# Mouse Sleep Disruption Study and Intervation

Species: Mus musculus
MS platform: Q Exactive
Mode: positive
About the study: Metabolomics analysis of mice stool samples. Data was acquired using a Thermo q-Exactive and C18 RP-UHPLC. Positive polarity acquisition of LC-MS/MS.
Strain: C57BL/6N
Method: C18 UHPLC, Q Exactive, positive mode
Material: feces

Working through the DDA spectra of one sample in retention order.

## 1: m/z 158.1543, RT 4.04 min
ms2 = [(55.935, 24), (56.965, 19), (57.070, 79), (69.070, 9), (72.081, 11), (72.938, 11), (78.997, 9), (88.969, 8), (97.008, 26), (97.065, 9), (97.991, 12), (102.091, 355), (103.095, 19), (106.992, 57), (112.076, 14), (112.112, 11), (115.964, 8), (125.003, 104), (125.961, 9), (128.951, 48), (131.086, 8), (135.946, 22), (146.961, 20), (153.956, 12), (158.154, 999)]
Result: Ion formula C9H20NO+; adduct and structure open. Estimated probability 1.00.
Peak formulas, by exact mass: 158.154 C9H20NO+ precursor; 102.091 C5H12NO+; 57.070 C4H9+

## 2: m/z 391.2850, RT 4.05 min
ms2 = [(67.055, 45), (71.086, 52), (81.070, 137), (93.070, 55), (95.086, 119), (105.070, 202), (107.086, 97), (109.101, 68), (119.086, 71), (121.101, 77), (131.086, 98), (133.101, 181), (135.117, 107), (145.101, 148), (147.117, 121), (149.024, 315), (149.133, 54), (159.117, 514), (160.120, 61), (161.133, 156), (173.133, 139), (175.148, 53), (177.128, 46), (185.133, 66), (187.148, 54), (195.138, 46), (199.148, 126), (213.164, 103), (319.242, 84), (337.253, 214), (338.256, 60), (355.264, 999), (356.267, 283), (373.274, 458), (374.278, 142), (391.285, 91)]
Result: C24H39O4+; most likely C24H38O4 as [M+H]+. No structure assigned. Estimated probability 0.81.
Possible structures for C24H38O4 [M+H]+ (probability): CC(CCC(=O)O)C1CCC2C3CC(=O)C4CC(O)CCC4(C)C3CCC12C: 0.09; 3beta,7beta-Dihydroxychol-5-en-24-oic Acid, CC(CCC(=O)O)C1CCC2C3C(O)C=C4CC(O)CCC4(C)C3CCC12C: 0.05; other: 0.86
Peak formulas, by exact mass: 391.285 C24H39O4+ precursor; 373.274 C24H37O3+; 355.264 C24H35O2+; 337.253 C24H33O+; 319.242 C24H31+; 213.164 C16H21+; 199.148 C15H19+; 195.138 C12H19O2+; 187.148 C14H19+; 185.133 C14H17+; 177.128 C12H17O+; 175.148 C13H19+; 173.133 C13H17+; 161.133 C12H17+; 159.117 C12H15+; 149.133 C11H17+; 149.024 C8H5O3+; 147.117 C11H15+; 145.101 C11H13+; 135.117 C10H15+; 133.101 C10H13+; 131.086 C10H11+; 121.101 C9H13+; 119.086 C9H11+; 109.101 C8H13+; 107.086 C8H11+; 105.070 C8H9+; 95.086 C7H11+; 93.070 C7H9+; 81.070 C6H9+; 71.086 C5H11+; 67.055 C5H7+

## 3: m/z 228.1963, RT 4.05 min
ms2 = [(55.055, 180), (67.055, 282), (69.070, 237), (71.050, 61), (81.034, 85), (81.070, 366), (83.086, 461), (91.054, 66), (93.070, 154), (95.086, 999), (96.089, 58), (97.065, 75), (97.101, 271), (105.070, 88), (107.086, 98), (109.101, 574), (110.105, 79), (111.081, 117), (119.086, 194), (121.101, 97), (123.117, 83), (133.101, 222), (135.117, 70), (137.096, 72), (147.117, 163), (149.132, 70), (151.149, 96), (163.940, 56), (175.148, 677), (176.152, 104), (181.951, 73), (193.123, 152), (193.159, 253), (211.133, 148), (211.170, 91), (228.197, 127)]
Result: Ion formula C13H26NO2+; adduct and structure open. Class: Fatty Acyls. Estimated probability 1.00.
Peak formulas, by exact mass: 228.197 C13H26NO2+ precursor; 211.170 C13H23O2+; 193.159 C13H21O+; 175.148 C13H19+; 151.149 C11H19+; 149.132 C11H17+; 147.117 C11H15+; 135.117 C10H15+; 133.101 C10H13+; 123.117 C9H15+; 121.101 C9H13+; 119.086 C9H11+; 111.081 C7H11O+; 109.101 C8H13+; 107.086 C8H11+; 105.070 C8H9+; 97.101 C7H13+; 97.065 C6H9O+; 95.086 C7H11+; 93.070 C7H9+; 91.054 C7H7+; 83.086 C6H11+; 81.070 C6H9+; 81.034 C5H5O+; 71.050 C4H7O+; 69.070 C5H9+; 67.055 C5H7+; 55.055 C4H7+

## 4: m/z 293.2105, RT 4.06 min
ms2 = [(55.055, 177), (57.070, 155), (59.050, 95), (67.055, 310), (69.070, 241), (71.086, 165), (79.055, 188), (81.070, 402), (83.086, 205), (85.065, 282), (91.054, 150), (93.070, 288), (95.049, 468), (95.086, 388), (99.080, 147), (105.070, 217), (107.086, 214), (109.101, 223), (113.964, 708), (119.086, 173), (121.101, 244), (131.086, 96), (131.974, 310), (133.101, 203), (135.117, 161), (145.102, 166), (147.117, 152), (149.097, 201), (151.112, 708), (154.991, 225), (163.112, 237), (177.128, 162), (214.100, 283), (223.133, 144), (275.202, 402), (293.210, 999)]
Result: Ion formula C18H29O3+; adduct and structure open. May be an in-source fragment. Estimated probability 1.00.
Peak formulas, by exact mass: 293.210 C18H29O3+ precursor; 275.202 C18H27O2+; 223.133 C13H19O3+; 177.128 C12H17O+; 163.112 C11H15O+; 151.112 C10H15O+; 149.097 C10H13O+; 147.117 C11H15+; 145.102 C11H13+; 135.117 C10H15+; 133.101 C10H13+; 131.086 C10H11+; 121.101 C9H13+; 119.086 C9H11+; 109.101 C8H13+; 107.086 C8H11+; 105.070 C8H9+; 99.080 C6H11O+; 95.086 C7H11+; 95.049 C6H7O+; 93.070 C7H9+; 91.054 C7H7+; 85.065 C5H9O+; 83.086 C6H11+; 81.070 C6H9+; 79.055 C6H7+; 71.086 C5H11+; 69.070 C5H9+; 67.055 C5H7+; 59.050 C3H7O+; 57.070 C4H9+; 55.055 C4H7+

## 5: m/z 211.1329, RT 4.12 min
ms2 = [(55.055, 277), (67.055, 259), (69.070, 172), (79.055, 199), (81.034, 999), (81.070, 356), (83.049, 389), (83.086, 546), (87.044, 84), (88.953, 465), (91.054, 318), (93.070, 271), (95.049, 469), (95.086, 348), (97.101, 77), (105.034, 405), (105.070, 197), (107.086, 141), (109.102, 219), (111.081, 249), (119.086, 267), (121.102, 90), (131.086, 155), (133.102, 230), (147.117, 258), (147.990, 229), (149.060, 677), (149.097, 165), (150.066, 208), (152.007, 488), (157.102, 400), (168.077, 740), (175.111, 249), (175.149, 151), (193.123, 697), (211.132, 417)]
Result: C12H19O3+; most likely C12H18O3 as [M+H]+. No structure assigned. Estimated probability 0.92.
Possible structures for C12H18O3 [M+H]+ (probability): 2-furan-octanoic acid, O=C(O)CCCCCCCc1ccco1: 0.41; 7-(2-oxocyclopent-3-en-1-yl)heptanoic acid, O=C(O)CCCCCCC1CC=CC1=O: 0.04; other: 0.55
Peak formulas, by exact mass: 211.132 C12H19O3+ precursor; 193.123 C12H17O2+; 157.102 C12H13+; 149.097 C10H13O+; 149.060 C9H9O2+; 147.117 C11H15+; 133.102 C10H13+; 131.086 C10H11+; 121.102 C9H13+; 119.086 C9H11+; 111.081 C7H11O+; 109.102 C8H13+; 107.086 C8H11+; 105.070 C8H9+; 105.034 C7H5O+; 97.101 C7H13+; 95.086 C7H11+; 95.049 C6H7O+; 93.070 C7H9+; 91.054 C7H7+; 87.044 C4H7O2+; 83.086 C6H11+; 83.049 C5H7O+; 81.070 C6H9+; 81.034 C5H5O+; 79.055 C6H7+; 69.070 C5H9+; 67.055 C5H7+; 55.055 C4H7+
